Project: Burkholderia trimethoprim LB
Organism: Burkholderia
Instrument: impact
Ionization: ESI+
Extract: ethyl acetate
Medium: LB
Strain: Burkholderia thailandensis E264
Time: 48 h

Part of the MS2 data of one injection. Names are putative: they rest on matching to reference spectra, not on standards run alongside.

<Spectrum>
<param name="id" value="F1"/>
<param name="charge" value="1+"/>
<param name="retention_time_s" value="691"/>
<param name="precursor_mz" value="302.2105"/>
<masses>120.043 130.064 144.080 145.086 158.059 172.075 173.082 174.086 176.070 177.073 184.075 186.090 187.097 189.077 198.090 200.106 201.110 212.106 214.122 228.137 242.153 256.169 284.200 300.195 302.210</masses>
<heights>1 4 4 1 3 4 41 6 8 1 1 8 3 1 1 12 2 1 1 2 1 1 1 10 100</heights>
<label>"C7H6NO+" "C9H8N+" "C10H10N+" "" "C10H8NO+" "C11H10NO+" "C11H11NO+•" "" "C10H10NO2+ from *c1c(C)c(O)c2ccccc2[n+]1[O-]" "" "" "C12H12NO+" "" "" "" "C13H14NO+" "" "" "C14H16NO+" "C15H18NO+" "C16H20NO+" "C17H22NO+" "C19H26NO+" "" "C19H28NO2+ (precursor)"</label>
</Spectrum>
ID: C19H27NO2, [M+H]+, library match (level 2). SMILES CCCCCCCCCc1c(C)c(O)c2ccccc2[n+]1[O-]

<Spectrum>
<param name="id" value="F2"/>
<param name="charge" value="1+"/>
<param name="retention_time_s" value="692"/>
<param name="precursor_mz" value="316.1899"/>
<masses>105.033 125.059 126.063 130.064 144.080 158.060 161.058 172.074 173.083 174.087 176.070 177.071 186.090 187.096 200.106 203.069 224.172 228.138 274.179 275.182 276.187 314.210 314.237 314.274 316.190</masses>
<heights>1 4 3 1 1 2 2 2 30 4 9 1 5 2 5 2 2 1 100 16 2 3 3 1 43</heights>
<label>"" "" "" "" "" "" "" "" "C11H11NO+•" "" "C10H10NO2+" "" "C12H12NO+" "" "C13H14NO+" "" "" "" "C17H24NO2+" "" "" "" "" "" "C19H26NO3+ (precursor)"</label>
</Spectrum>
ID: Likely formula C19H25NO3 ([M+H]+, ion C19H26NO3+). (p = 0.92)

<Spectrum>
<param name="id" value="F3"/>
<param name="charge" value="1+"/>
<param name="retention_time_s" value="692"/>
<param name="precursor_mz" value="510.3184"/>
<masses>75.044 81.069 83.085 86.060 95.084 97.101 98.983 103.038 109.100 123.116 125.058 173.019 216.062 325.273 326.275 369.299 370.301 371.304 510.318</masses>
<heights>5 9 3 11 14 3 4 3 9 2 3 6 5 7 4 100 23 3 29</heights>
<label>"C3H7O2+" "C6H9+" "" "C4H8NO+" "C7H11+" "" "H4O4P+" "" "C8H13+" "" "" "C3H10O6P+" "C5H15NO6P+" "C20H37O3+" "" "C22H41O4+" "" "" "C24H49NO8P+ (precursor)"</label>
</Spectrum>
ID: Likely formula C24H48NO8P ([M+H]+, ion C24H49NO8P+). Class: Glycerophospholipids. (p = 0.96)

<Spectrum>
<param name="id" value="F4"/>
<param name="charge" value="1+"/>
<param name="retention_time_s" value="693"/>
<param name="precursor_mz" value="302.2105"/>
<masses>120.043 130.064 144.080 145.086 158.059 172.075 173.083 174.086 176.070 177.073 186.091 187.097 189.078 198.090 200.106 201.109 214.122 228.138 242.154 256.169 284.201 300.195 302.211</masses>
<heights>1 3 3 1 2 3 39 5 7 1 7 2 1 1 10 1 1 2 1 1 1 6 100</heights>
<label>"C7H6NO+" "C9H8N+" "C10H10N+" "" "C10H8NO+" "C11H10NO+" "C11H11NO+•" "" "C10H10NO2+ from *c1c(C)c(O)c2ccccc2[n+]1[O-]" "" "C12H12NO+" "" "" "" "C13H14NO+" "" "C14H16NO+" "C15H18NO+" "C16H20NO+" "C17H22NO+" "C19H26NO+" "" "C19H28NO2+ (precursor)"</label>
</Spectrum>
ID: C19H27NO2, [M+H]+, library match (level 2). SMILES CCCCCCCCCc1c(C)c(O)c2ccccc2[n+]1[O-]

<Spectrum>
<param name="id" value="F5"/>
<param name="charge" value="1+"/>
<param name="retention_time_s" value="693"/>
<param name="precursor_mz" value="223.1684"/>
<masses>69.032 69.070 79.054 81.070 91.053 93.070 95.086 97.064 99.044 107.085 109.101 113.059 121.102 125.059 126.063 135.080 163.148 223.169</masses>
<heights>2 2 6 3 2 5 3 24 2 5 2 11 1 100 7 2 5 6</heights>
<label>"" "" "C6H7+" "" "" "C7H9+" "" "C6H9O+" "" "C8H11+" "" "C6H9O2+" "" "C7H9O2+" "" "" "C12H19+" "C14H23O2+ (precursor)"</label>
</Spectrum>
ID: Ion formula C14H23O2+; adduct and structure open. (p = 1.00)

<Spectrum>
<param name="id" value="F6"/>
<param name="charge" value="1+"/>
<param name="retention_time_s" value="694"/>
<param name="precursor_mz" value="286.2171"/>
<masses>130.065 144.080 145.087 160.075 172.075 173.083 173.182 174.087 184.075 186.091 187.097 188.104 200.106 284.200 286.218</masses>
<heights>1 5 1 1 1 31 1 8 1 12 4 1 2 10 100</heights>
<label>"C9H8N+" "C10H10N+" "" "C10H10NO+ from *c1[nH]c2ccccc2c(=O)c1C" "C11H10NO+ from *Cc1[nH]c2ccccc2c(=O)c1C" "C11H11NO+•" "" "" "" "C12H12NO+ from *CCc1[nH]c2ccccc2c(=O)c1C" "C12H13NO+•" "" "C13H14NO+ from *CCCc1[nH]c2ccccc2c(=O)c1C" "" "C19H28NO+ (precursor)"</label>
</Spectrum>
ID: HMNQ, C19H27NO, [M+H]+, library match (level 2). SMILES c1(C)c(CCCCCCCCC)[nH]c2ccccc2c1=O

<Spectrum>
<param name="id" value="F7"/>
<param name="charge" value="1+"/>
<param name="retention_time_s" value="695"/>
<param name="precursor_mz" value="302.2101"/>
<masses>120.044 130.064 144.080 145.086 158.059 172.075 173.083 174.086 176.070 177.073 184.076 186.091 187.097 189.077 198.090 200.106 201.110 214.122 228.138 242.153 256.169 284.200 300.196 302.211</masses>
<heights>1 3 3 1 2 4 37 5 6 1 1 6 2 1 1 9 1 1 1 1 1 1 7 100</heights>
<label>"C7H6NO+" "C9H8N+" "C10H10N+" "" "C10H8NO+" "C11H10NO+" "C11H11NO+•" "" "C10H10NO2+ from *c1c(C)c(O)c2ccccc2[n+]1[O-]" "" "" "C12H12NO+" "" "" "" "C13H14NO+" "" "C14H16NO+" "C15H18NO+" "C16H20NO+" "C17H22NO+" "C19H26NO+" "" "C19H28NO2+ (precursor)"</label>
</Spectrum>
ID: Level 2: C19H27NO2 | [M+H]+ | CCCCCCCCCc1c(C)c(O)c2ccccc2[n+]1[O-]

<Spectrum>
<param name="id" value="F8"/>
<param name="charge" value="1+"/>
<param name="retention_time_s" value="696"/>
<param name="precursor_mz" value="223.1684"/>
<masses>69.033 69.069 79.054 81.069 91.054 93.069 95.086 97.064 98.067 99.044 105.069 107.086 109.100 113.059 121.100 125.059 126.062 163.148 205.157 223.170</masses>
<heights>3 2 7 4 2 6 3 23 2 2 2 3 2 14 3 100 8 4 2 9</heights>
<label>"" "" "C6H7+" "C6H9+" "" "C7H9+" "" "C6H9O+" "" "" "" "" "" "C6H9O2+" "" "C7H9O2+" "" "C12H19+" "" "C14H23O2+ (precursor)"</label>
</Spectrum>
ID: Ion formula C14H23O2+; adduct and structure open. (p = 1.00)

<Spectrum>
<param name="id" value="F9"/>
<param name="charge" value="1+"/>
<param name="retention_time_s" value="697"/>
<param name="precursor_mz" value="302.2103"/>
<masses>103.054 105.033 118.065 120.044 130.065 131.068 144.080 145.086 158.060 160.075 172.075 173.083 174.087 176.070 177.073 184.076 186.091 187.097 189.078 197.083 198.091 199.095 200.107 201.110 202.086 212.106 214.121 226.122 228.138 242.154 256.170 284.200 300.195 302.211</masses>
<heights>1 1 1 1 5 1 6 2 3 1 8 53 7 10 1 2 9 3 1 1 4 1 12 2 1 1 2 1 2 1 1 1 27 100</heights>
<label>"" "" "C8H8N+" "C7H6NO+" "C9H8N+" "" "C10H10N+" "" "C10H8NO+" "C10H10NO+" "C11H10NO+" "C11H11NO+•" "" "C10H10NO2+ from *c1c(C)c(O)c2ccccc2[n+]1[O-]" "" "" "C12H12NO+" "" "" "" "" "" "C13H14NO+" "" "C12H12NO2+ from *CCc1c(C)c(O)c2ccccc2[n+]1[O-]" "" "C14H16NO+" "" "C15H18NO+" "C16H20NO+" "C17H22NO+" "C19H26NO+" "" "C19H28NO2+ (precursor)"</label>
</Spectrum>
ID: [M+H]+ of C19H27NO2; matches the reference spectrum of CCCCCCCCCc1c(C)c(O)c2ccccc2[n+]1[O-].

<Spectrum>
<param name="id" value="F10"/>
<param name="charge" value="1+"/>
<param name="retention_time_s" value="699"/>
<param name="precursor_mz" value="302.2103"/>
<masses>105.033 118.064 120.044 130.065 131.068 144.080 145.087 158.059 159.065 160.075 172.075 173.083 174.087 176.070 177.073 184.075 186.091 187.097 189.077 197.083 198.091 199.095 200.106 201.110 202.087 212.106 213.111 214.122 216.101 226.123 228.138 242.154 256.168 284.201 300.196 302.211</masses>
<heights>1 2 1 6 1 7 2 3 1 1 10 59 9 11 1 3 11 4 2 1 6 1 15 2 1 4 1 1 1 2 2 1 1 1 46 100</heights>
<label>"" "C8H8N+" "C7H6NO+" "C9H8N+" "" "C10H10N+" "" "C10H8NO+" "" "C10H10NO+" "C11H10NO+" "C11H11NO+•" "" "C10H10NO2+ from *c1c(C)c(O)c2ccccc2[n+]1[O-]" "" "" "C12H12NO+" "" "" "" "" "" "C13H14NO+" "" "" "" "" "C14H16NO+" "" "" "C15H18NO+" "C16H20NO+" "C17H22NO+" "C19H26NO+" "" "C19H28NO2+ (precursor)"</label>
</Spectrum>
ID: C19H27NO2, [M+H]+, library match (level 2). SMILES CCCCCCCCCc1c(C)c(O)c2ccccc2[n+]1[O-]

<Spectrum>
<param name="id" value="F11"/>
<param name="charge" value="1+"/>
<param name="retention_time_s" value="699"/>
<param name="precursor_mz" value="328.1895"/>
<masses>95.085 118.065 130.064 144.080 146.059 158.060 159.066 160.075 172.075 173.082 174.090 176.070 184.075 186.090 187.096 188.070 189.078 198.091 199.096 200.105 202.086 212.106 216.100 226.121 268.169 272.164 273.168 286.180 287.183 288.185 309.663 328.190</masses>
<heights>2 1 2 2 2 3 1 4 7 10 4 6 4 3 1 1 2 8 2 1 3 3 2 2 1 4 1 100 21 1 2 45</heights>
<label>"" "" "" "" "" "" "" "C10H10NO+" "C11H10NO+" "C11H11NO+•" "C11H12NO+" "C10H10NO2+" "C12H10NO+" "" "" "" "" "C13H12NO+" "" "" "" "" "" "" "" "C17H22NO2+" "" "C18H24NO2+" "" "" "" "C20H26NO3+ (precursor)"</label>
</Spectrum>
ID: Ion formula C20H26NO3+; adduct and structure open. (p = 0.94)

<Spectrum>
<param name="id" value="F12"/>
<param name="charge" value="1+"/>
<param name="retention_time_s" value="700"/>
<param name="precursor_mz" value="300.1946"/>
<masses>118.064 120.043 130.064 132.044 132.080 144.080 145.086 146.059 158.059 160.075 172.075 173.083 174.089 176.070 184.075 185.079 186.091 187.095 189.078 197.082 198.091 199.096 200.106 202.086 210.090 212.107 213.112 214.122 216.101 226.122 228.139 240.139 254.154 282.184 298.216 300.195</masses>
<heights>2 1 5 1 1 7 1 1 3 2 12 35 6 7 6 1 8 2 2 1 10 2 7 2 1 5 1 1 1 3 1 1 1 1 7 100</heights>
<label>"C8H8N+" "" "C9H8N+" "" "" "C10H10N+" "" "" "C10H8NO+" "C10H10NO+" "C11H10NO+" "C11H11NO+•" "" "C10H10NO2+" "C12H10NO+" "" "C12H12NO+" "" "" "" "C13H12NO+" "" "C13H14NO+" "C12H12NO2+" "" "C14H14NO+" "" "" "" "C15H16NO+" "" "" "" "" "" "C19H26NO2+ (precursor)"</label>
</Spectrum>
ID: Likely formula C19H25NO2 ([M+H]+, ion C19H26NO2+). Class: Quinolines and derivatives. (p = 0.95).
Chance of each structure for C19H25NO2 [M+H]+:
  1-hydroxy-3-methyl-2-[(E)-non-2-enyl]quinolin-4-one, CCCCCCC=CCc1c(C)c(=O)c2ccccc2n1O 0.30
  2-[(E)-1-hydroxynon-2-enyl]-3-methyl-1H-quinolin-4-one, CCCCCCC=CC(O)c1[nH]c2ccccc2c(=O)c1C 0.07
  Cc1c(CC=CCCCCCCO)[nH]c2ccccc2c1=O (in silico) 0.03
  something else 0.60

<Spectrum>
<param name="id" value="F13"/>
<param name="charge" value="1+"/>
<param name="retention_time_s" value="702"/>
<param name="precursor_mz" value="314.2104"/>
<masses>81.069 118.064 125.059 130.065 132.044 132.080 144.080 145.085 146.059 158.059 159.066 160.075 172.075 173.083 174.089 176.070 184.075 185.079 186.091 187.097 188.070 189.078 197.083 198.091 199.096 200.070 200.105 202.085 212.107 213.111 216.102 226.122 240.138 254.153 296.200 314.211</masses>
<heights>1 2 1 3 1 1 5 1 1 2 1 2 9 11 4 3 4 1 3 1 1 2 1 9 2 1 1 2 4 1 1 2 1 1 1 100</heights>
<label>"C6H9+" "C8H8N+" "C7H9O2+" "C9H8N+" "C8H6NO+" "C9H10N+" "C10H10N+" "" "C9H8NO+" "C10H8NO+" "" "C10H10NO+" "C11H10NO+" "C11H11NO+•" "C11H12NO+" "C10H10NO2+" "C12H10NO+" "" "C12H12NO+" "" "C11H10NO2+" "C11H11NO2+•" "C13H11NO+•" "C13H12NO+" "" "C12H10NO2+" "C13H14NO+" "C12H12NO2+" "C14H14NO+" "" "C13H14NO2+" "C15H16NO+" "C16H18NO+" "C17H20NO+" "C20H26NO+" "C20H28NO2+ (precursor)"</label>
</Spectrum>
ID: Formula only (level 4): ion C20H28NO2+; adduct uncertain.

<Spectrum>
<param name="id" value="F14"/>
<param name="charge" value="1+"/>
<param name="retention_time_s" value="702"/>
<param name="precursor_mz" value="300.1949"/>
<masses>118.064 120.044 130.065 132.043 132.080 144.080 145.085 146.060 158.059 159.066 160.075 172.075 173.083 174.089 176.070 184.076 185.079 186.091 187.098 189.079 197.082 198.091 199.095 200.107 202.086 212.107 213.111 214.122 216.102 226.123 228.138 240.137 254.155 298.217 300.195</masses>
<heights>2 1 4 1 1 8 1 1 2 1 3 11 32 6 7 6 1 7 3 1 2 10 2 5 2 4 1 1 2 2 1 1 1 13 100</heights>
<label>"C8H8N+" "" "C9H8N+" "C8H6NO+" "" "C10H10N+" "" "" "C10H8NO+" "" "C10H10NO+" "C11H10NO+" "C11H11NO+•" "C11H12NO+" "C10H10NO2+" "C12H10NO+" "" "C12H12NO+" "" "" "" "C13H12NO+" "" "C13H14NO+" "C12H12NO2+" "C14H14NO+" "" "" "C13H14NO2+" "C15H16NO+" "" "" "" "" "C19H26NO2+ (precursor)"</label>
</Spectrum>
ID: Likely formula C19H25NO2 ([M+H]+, ion C19H26NO2+). (p = 0.98).
Chance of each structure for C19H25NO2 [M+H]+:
  1-hydroxy-3-methyl-2-[(E)-non-2-enyl]quinolin-4-one, CCCCCCC=CCc1c(C)c(=O)c2ccccc2n1O 0.30
  something else 0.70

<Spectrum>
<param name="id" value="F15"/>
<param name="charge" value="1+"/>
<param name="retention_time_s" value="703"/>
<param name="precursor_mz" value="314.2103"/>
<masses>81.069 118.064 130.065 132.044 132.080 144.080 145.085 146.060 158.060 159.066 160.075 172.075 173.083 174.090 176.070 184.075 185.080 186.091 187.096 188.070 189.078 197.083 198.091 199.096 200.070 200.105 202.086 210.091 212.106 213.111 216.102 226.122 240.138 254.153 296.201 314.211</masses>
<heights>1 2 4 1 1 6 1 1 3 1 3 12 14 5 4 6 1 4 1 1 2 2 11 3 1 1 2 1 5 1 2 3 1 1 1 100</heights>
<label>"C6H9+" "C8H8N+" "C9H8N+" "C8H6NO+" "C9H10N+" "C10H10N+" "" "C9H8NO+" "C10H8NO+" "" "C10H10NO+" "C11H10NO+" "C11H11NO+•" "C11H12NO+" "C10H10NO2+" "C12H10NO+" "" "C12H12NO+" "" "C11H10NO2+" "C11H11NO2+•" "C13H11NO+•" "C13H12NO+" "" "C12H10NO2+" "C13H14NO+" "C12H12NO2+" "" "C14H14NO+" "" "C13H14NO2+" "C15H16NO+" "C16H18NO+" "C17H20NO+" "C20H26NO+" "C20H28NO2+ (precursor)"</label>
</Spectrum>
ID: The ion is best explained as C20H28NO2+.

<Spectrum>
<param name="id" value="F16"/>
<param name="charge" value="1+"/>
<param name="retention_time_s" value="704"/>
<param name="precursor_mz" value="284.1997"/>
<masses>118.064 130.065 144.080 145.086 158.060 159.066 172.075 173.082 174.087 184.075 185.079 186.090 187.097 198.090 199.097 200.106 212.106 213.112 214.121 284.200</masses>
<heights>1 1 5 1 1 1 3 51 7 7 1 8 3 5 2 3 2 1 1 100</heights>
<label>"" "" "C10H10N+" "" "" "" "C11H10NO+" "C11H11NO+•" "" "C12H10NO+" "" "C12H12NO+" "" "C13H12NO+" "" "C13H14NO+" "" "" "" "C19H26NO+ (precursor)"</label>
</Spectrum>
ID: Ion formula C19H26NO+; adduct and structure open. Class: Quinolines and derivatives. (p = 1.00)

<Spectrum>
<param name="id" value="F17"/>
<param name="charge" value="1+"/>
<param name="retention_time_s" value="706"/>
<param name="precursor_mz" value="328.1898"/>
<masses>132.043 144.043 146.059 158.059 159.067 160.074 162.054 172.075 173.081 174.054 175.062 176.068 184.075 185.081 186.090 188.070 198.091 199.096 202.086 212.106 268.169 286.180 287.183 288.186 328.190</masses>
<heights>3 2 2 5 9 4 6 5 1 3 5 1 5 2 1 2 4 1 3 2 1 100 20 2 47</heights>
<label>"" "" "" "C10H8NO+" "" "C10H10NO+" "C9H8NO2+" "C11H10NO+" "" "" "" "" "C12H10NO+" "" "" "" "C13H12NO+" "" "" "" "" "C18H24NO2+" "" "" "C20H26NO3+ (precursor)"</label>
</Spectrum>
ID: Ion formula C20H26NO3+; adduct and structure open. Class: Quinolines and derivatives. (p = 0.94)

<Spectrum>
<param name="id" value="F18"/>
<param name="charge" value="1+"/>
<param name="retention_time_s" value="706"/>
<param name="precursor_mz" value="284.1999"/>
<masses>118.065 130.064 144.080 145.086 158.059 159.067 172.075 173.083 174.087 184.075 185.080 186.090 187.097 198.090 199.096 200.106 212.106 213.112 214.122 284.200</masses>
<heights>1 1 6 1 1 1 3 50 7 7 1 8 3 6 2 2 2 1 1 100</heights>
<label>"" "" "C10H10N+" "" "" "" "C11H10NO+" "C11H11NO+•" "" "C12H10NO+" "" "C12H12NO+" "" "C13H12NO+" "" "C13H14NO+" "" "" "" "C19H26NO+ (precursor)"</label>
</Spectrum>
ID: Ion formula C19H26NO+; adduct and structure open. Class: Quinolines and derivatives. (p = 1.00)
